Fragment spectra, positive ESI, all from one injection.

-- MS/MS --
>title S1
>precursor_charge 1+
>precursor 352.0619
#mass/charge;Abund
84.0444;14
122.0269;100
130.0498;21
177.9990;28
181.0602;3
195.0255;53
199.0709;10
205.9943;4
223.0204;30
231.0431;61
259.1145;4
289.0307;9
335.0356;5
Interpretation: Ion formula C11H18N3O6S2+; adduct and structure open. Class: Carboxylic acids and derivatives. RT = 2.3 min.
Structure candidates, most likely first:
  NC(CCC(=O)NC(CSSCC(N)C(=O)O)C(=O)O)C(=O)O as [M+H-H2O]+ (0.19)
  NC(CCC(=O)NC1CSSCC(C(=O)O)NC1=O)C(=O)O as [M+H]+ (0.08)
  not listed (0.73)
Fragment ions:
  84.0444 C4H6NO+
  122.0269 C3H8NO2S+
  130.0498 C5H8NO3+
  177.9990 C5H8NO2S2+
  195.0255 C5H11N2O2S2+
  199.0709 C8H11N2O4+
  223.0204 C6H11N2O3S2+
  231.0431 C8H11N2O4S+
  289.0307 C10H13N2O4S2+ loss of CH5NO2
  335.0356 C11H15N2O6S2+ loss of NH3

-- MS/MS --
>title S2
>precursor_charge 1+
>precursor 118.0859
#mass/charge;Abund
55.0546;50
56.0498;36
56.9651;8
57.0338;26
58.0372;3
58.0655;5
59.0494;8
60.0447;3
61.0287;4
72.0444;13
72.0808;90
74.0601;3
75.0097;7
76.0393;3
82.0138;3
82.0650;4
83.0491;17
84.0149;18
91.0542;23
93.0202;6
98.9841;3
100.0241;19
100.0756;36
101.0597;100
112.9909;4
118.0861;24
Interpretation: Ion formula C5H12NO2+; adduct and structure open. Class: Fatty Acyls. Possibly formed in the source. RT = 1.4 min.
Fragment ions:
  55.0546 C4H7+ loss of CH5NO2
  56.0498 C3H6N+ loss of C2H6O2
  57.0338 C3H5O+ loss of C2H7NO
  58.0655 C3H8N+ loss of C2H4O2
  59.0494 C3H7O+ loss of C2H5NO
  72.0444 C3H6NO+ loss of C2H6O
  72.0808 C4H10N+ loss of CH2O2
  83.0491 C5H7O+ loss of H2O + NH3
  100.0756 C5H10NO+ loss of H2O
  101.0597 C5H9O2+ loss of NH3
  118.0861 C5H12NO2+ (precursor)

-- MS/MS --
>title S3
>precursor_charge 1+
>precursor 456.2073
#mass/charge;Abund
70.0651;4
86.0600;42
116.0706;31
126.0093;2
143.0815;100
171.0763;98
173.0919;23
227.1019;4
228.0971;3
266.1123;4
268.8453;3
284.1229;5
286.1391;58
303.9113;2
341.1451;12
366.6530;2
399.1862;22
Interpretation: C19H30N5O8+; most likely C19H29N5O8 as [M+H]+. No structure assigned. RT = 2.1 min.
Structure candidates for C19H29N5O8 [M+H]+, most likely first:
  NCC(=O)N1CC(O)CC1C(=O)N1CC(O)CC1C(=O)NCC(=O)N1CCCC1C(=O)O (in silico) (0.22)
  not listed (0.78)
Fragment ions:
  86.0600 C4H8NO+
  116.0706 C5H10NO2+
  143.0815 C6H11N2O2+
  171.0763 C7H11N2O3+
  173.0919 C7H13N2O3+
  227.1019 C10H15N2O4+
  284.1229 C12H18N3O5+
  286.1391 C12H20N3O5+
  341.1451 C14H21N4O6+
  399.1862 C17H27N4O7+ loss of C2H3NO

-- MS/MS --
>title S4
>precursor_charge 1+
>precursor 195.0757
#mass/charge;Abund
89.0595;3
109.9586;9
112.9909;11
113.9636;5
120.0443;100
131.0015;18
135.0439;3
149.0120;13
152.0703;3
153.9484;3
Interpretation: C9H11N2O3+; most likely C9H10N2O3 as [M+H]+. No structure assigned. Class: Benzene and substituted derivatives. RT = 2.7 min.
Structure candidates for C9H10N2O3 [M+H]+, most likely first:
  4-Aminohippuric acid, Nc1ccc(C(=O)NCC(=O)O)cc1 (0.30)
  2-Aminohippuric acid, Nc1ccccc1C(=O)NCC(=O)O (0.04)
  not listed (0.66)
Fragment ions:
  120.0443 C7H6NO+ loss of C2H5NO2

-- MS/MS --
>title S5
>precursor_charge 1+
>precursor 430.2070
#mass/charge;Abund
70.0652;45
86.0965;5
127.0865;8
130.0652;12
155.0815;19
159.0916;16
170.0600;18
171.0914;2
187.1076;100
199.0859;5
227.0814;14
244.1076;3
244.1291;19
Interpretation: C21H28N5O5+; most likely C21H27N5O5 as [M+H]+. No structure assigned. Class: Polypeptides. RT = 3.0 min.
Structure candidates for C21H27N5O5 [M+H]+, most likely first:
  CC(NC(=O)C1CCCN1C(=O)CNC(=O)C(N)Cc1c[nH]c2ccccc12)C(=O)O (in silico) (0.24)
  not listed (0.76)
Fragment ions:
  70.0652 C4H8N+
  86.0965 C5H12N+
  127.0865 C6H11N2O+
  130.0652 C9H8N+
  155.0815 C7H11N2O2+
  159.0916 C10H11N2+
  170.0600 C11H8NO+
  187.1076 C8H15N2O3+
  199.0859 C12H11N2O+
  227.0814 C13H11N2O2+
  244.1291 C10H18N3O4+

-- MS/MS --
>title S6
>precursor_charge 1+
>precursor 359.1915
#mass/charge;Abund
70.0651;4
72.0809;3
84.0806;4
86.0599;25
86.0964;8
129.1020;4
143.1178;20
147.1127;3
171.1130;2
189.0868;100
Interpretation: C15H27N4O6+; most likely C15H26N4O6 as [M+H]+. No structure assigned. Class: Carboxylic acids and derivatives. RT = 2.4 min.
Structure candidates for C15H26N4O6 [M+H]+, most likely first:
  CC(C)CC(NC(=O)CN)C(=O)N1CC(O)CC1C(=O)NCC(=O)O (in silico) (0.10)
  CCC(C)C(NC(=O)CN)C(=O)N1CC(O)CC1C(=O)NCC(=O)O (in silico) (0.04)
  not listed (0.86)
Fragment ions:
  70.0651 C4H8N+
  86.0599 C4H8NO+
  86.0964 C5H12N+
  143.1178 C7H15N2O+
  189.0868 C7H13N2O4+

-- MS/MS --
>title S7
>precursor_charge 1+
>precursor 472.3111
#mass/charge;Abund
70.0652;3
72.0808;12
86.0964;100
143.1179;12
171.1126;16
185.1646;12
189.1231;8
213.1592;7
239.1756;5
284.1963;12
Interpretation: C22H42N5O6+; most likely C22H41N5O6 as [M+H]+. No structure assigned. RT = 3.4 min.
Fragment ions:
  72.0808 C4H10N+
  86.0964 C5H12N+
  143.1179 C7H15N2O+
  171.1126 C8H15N2O2+
  185.1646 C10H21N2O+
  189.1231 C8H17N2O3+
  213.1592 C11H21N2O2+
  239.1756 C13H23N2O2+
  284.1963 C14H26N3O3+

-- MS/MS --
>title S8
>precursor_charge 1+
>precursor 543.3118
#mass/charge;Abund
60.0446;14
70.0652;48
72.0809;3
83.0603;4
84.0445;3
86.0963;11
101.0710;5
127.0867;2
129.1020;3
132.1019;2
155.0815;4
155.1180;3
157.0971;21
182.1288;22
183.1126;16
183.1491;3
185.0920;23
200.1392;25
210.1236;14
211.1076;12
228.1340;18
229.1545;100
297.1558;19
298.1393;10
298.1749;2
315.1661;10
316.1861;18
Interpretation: C24H43N6O8+; most likely C24H42N6O8 as [M+H]+. No structure assigned. Class: Carboxylic acids and derivatives. RT = 3.1 min.
Fragment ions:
  60.0446 C2H6NO+
  70.0652 C4H8N+
  83.0603 C4H7N2+
  86.0963 C5H12N+
  101.0710 C4H9N2O+
  157.0971 C7H13N2O2+
  182.1288 C9H16N3O+
  183.1126 C9H15N2O2+
  185.0920 C8H13N2O3+
  200.1392 C9H18N3O2+
  210.1236 C10H16N3O2+
  211.1076 C10H15N2O3+
  228.1340 C10H18N3O3+
  229.1545 C11H21N2O3+
  297.1558 C13H21N4O4+
  298.1393 C13H20N3O5+
  315.1661 C13H23N4O5+
  316.1861 C14H26N3O5+

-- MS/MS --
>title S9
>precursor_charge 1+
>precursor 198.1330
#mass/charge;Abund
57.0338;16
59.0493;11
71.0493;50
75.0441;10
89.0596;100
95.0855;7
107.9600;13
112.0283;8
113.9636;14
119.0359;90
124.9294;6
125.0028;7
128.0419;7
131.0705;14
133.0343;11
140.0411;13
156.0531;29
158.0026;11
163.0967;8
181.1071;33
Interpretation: C7H20NO5+; most likely C7H16O5 as [M+NH4]+. No structure assigned. Class: Glycerolipids. RT = 1.9 min.
Structure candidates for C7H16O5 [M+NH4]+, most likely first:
  3-(2-hydroxy-3-methoxypropoxy)propane-1,2-diol, COCC(O)COCC(O)CO (0.08)
  3-[(2S)-3-hydroxy-2-methoxypropoxy]propane-1,2-diol, COC(CO)COCC(O)CO (0.07)
  not listed (0.85)
Fragment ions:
  57.0338 C3H5O+
  59.0493 C3H7O+
  71.0493 C4H7O+
  75.0441 C3H7O2+
  89.0596 C4H9O2+
  131.0705 C6H11O3+ loss of CH9NO2
  163.0967 C7H15O4+ loss of H2O + NH3
  181.1071 C7H17O5+ loss of NH3

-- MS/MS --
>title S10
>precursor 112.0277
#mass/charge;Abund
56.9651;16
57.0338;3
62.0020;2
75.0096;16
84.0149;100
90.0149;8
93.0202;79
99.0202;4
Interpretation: Unassigned. RT = 1.3 min

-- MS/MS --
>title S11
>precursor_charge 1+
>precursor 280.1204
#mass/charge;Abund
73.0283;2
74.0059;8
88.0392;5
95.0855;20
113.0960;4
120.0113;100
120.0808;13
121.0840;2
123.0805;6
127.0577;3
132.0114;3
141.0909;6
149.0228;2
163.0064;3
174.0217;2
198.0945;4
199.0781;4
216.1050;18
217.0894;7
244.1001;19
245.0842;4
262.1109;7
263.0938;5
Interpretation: C11H22NO5S+; most likely C11H21NO5S as [M+H]+. No structure assigned. Class: Carboxylic acids and derivatives. RT = 3.2 min.
Structure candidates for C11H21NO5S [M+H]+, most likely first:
  CCCCCC(O)C(SCC(N)C(=O)O)C(=O)O (in silico) (0.15)
  not listed (0.85)
Fragment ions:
  74.0059 C2H4NS+
  88.0392 C3H6NO2+
  95.0855 C7H11+
  113.0960 C7H13O+
  120.0113 C3H6NO2S+
  120.0808 C8H10N+
  123.0805 C8H11O+
  141.0909 C8H13O2+
  199.0781 C10H15O2S+ loss of CH7NO3
  216.1050 C10H18NO2S+ loss of CH2O2 + H2O
  217.0894 C10H17O3S+ loss of CH5NO2
  244.1001 C11H18NO3S+ loss of 2 H2O
  245.0842 C11H17O4S+ loss of H2O + NH3
  262.1109 C11H20NO4S+ loss of H2O
  263.0938 C11H19O5S+ loss of NH3

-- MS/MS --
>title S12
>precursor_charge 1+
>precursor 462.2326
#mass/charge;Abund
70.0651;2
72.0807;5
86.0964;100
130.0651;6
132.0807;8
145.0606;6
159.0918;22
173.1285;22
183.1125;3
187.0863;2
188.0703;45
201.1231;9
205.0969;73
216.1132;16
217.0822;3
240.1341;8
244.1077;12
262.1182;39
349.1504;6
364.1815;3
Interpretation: C22H32N5O6+; most likely C22H31N5O6 as [M+H]+. No structure assigned. Class: Polypeptides. RT = 3.3 min.
Structure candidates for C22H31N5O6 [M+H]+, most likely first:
  CCC(C)C(N)C(=O)NC(CO)C(=O)NCC(=O)NC(Cc1c[nH]c2ccccc12)C(=O)O (in silico) (0.21)
  not listed (0.79)
Fragment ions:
  72.0807 C4H10N+
  86.0964 C5H12N+
  130.0651 C9H8N+
  132.0807 C9H10N+
  145.0606 C5H9N2O3+
  159.0918 C10H11N2+
  173.1285 C8H17N2O2+
  188.0703 C11H10NO2+
  201.1231 C9H17N2O3+
  205.0969 C11H13N2O2+
  216.1132 C12H14N3O+
  240.1341 C11H18N3O3+
  244.1077 C13H14N3O2+
  262.1182 C13H16N3O3+
  349.1504 C16H21N4O5+

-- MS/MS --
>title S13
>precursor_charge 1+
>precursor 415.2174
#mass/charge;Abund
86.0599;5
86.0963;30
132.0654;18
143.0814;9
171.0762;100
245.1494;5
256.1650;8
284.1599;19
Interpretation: C18H31N4O7+; most likely C18H30N4O7 as [M+H]+. No structure assigned. Class: Carboxylic acids and derivatives. RT = 2.5 min.
Structure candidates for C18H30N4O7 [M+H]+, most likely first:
  CC(C)CC(NC(=O)CNC(=O)C1CC(O)CN1)C(=O)N1CC(O)CC1C(=O)O (in silico) (0.07)
  CC(=O)NC(C)C(=O)NCC(=O)NC(CC(C)C)C(=O)N1CC(O)CC1C(=O)O (in silico) (0.03)
  not listed (0.90)
Fragment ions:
  86.0599 C4H8NO+
  86.0963 C5H12N+
  132.0654 C5H10NO3+
  143.0814 C6H11N2O2+
  171.0762 C7H11N2O3+
  245.1494 C11H21N2O4+
  256.1650 C12H22N3O3+
  284.1599 C13H22N3O4+

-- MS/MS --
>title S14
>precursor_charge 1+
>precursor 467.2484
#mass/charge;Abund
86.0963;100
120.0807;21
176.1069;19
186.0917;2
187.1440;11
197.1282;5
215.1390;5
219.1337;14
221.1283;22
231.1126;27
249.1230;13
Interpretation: Ion formula C22H35N4O7+; adduct and structure open. Class: Polypeptides. RT = 3.1 min.
Fragment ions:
  86.0963 C5H12N+
  120.0807 C8H10N+
  176.1069 C11H14NO+
  187.1440 C9H19N2O2+
  197.1282 C10H17N2O2+
  215.1390 C10H19N2O3+
  219.1337 C9H19N2O4+
  221.1283 C12H17N2O2+
  231.1126 C13H15N2O2+
  249.1230 C13H17N2O3+

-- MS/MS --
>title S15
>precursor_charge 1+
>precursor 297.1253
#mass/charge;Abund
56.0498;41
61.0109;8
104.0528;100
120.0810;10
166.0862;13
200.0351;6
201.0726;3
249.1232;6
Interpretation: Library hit: H-Met-Phe-OH; C14H20N2O3S; [M+H]+; CSCCC(N)C(=O)NC(Cc1ccccc1)C(=O)O. Class: Carboxylic acids and derivatives. RT = 3.2 min.
Fragment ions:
  56.0498 C3H6N+
  61.0109 C2H5S+
  104.0528 C4H10NS+
  120.0810 C8H10N+ phenylalanine immonium
  166.0862 C9H12NO2+
  249.1232 C13H17N2O3+ loss of CH4S

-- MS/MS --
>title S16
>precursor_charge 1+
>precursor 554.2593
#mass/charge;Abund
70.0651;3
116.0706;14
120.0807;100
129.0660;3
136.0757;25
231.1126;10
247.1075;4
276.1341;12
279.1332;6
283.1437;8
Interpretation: Ion formula C28H36N5O7+; adduct and structure open. Class: Carboxylic acids and derivatives. RT = 3.3 min.
Fragment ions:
  116.0706 C5H10NO2+
  120.0807 C8H10N+
  136.0757 C8H10NO+
  231.1126 C13H15N2O2+
  247.1075 C13H15N2O3+
  276.1341 C14H18N3O3+
  279.1332 C14H19N2O4+
  283.1437 C17H19N2O2+

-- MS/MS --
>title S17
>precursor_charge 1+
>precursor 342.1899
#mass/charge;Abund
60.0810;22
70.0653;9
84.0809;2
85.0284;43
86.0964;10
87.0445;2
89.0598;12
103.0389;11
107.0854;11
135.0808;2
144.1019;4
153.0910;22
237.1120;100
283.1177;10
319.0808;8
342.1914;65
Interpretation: Fragments are those of a acylcarnitine. Mass fits CAR 10:3;O2, C17H27NO6, as [M+H]+. RT = 2.9 min.
Fragment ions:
  60.0810 C3H10N+
  70.0653 C4H8N+
  85.0284 C4H5O2+
  86.0964 C5H12N+
  89.0598 C4H9O2+
  103.0389 C4H7O3+
  107.0854 C8H11+
  153.0910 C9H13O2+
  237.1120 C13H17O4+
  283.1177 C14H19O6+ loss of C3H9N
  342.1914 C17H28NO6+ (precursor)

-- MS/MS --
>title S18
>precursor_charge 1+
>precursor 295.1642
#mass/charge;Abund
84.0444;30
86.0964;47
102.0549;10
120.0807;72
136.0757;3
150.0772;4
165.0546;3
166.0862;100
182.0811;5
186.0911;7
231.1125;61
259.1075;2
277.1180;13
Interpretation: C15H23N2O4+; most likely C15H22N2O4 as [M+H]+. No structure assigned. Class: Carboxylic acids and derivatives. RT = 2.7 min.
Fragment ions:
  84.0444 C4H6NO+
  86.0964 C5H12N+
  102.0549 C4H8NO2+
  120.0807 C8H10N+
  166.0862 C9H12NO2+
  182.0811 C9H12NO3+
  186.0911 C12H12NO+
  231.1125 C13H15N2O2+ loss of C2H8O2

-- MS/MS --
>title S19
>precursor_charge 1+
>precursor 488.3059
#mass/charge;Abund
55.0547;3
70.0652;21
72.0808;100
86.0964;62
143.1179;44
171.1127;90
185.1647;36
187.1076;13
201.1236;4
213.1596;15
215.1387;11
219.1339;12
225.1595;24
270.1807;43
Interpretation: C22H42N5O7+; most likely C22H41N5O7 as [M+H]+. No structure assigned. Class: Carboxylic acids and derivatives. RT = 3.1 min.
Fragment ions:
  70.0652 C4H8N+
  72.0808 C4H10N+
  86.0964 C5H12N+
  143.1179 C7H15N2O+
  171.1127 C8H15N2O2+
  185.1647 C10H21N2O+
  187.1076 C8H15N2O3+
  213.1596 C11H21N2O2+
  215.1387 C10H19N2O3+
  219.1339 C9H19N2O4+
  225.1595 C12H21N2O2+
  270.1807 C13H24N3O3+

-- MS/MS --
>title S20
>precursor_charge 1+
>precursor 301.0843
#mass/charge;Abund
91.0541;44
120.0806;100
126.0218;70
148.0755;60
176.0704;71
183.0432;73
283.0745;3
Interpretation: C12H17N2O5S+; most likely C12H16N2O5S as [M+H]+. No structure assigned. Class: Carboxylic acids and derivatives. RT = 2.8 min.
Structure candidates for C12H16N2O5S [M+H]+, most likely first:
  O=C(CNC(=O)Cc1ccccc1)NCCS(=O)(=O)O (in silico) (0.21)
  not listed (0.79)
Fragment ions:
  91.0541 C7H7+
  120.0806 C8H10N+
  126.0218 C2H8NO3S+
  148.0755 C9H10NO+
  176.0704 C10H10NO2+
  183.0432 C4H11N2O4S+

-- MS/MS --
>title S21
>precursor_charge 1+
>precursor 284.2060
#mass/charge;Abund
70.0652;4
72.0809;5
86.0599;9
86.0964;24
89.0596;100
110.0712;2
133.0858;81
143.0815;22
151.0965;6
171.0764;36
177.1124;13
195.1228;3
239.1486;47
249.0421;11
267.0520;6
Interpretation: Ion formula C12H30NO6+; adduct and structure open. Class: Organooxygen compounds. RT = 2.6 min.
Fragment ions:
  89.0596 C4H9O2+
  133.0858 C6H13O3+
  151.0965 C6H15O4+
  239.1486 C10H23O6+ loss of C2H7N

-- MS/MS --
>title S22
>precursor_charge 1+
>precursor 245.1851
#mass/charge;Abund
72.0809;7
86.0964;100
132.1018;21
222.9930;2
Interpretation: H-Leu-Ile-OH, C12H24N2O3, [M+H]+, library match (level 2). SMILES C(=O)(NC(C(=O)O)C(C)CC)C(N)CC(C)C No standard was run, so an isomer is possible. Class: Organic acids and derivatives > Carboxylic acids and derivatives. RT = 3.3 min.
Fragment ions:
  72.0809 C4H10N+
  86.0964 C5H12N+
  132.1018 C6H14NO2+

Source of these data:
Species: Nasua nasua
Mass spectrometer: Q Exactive
Preparation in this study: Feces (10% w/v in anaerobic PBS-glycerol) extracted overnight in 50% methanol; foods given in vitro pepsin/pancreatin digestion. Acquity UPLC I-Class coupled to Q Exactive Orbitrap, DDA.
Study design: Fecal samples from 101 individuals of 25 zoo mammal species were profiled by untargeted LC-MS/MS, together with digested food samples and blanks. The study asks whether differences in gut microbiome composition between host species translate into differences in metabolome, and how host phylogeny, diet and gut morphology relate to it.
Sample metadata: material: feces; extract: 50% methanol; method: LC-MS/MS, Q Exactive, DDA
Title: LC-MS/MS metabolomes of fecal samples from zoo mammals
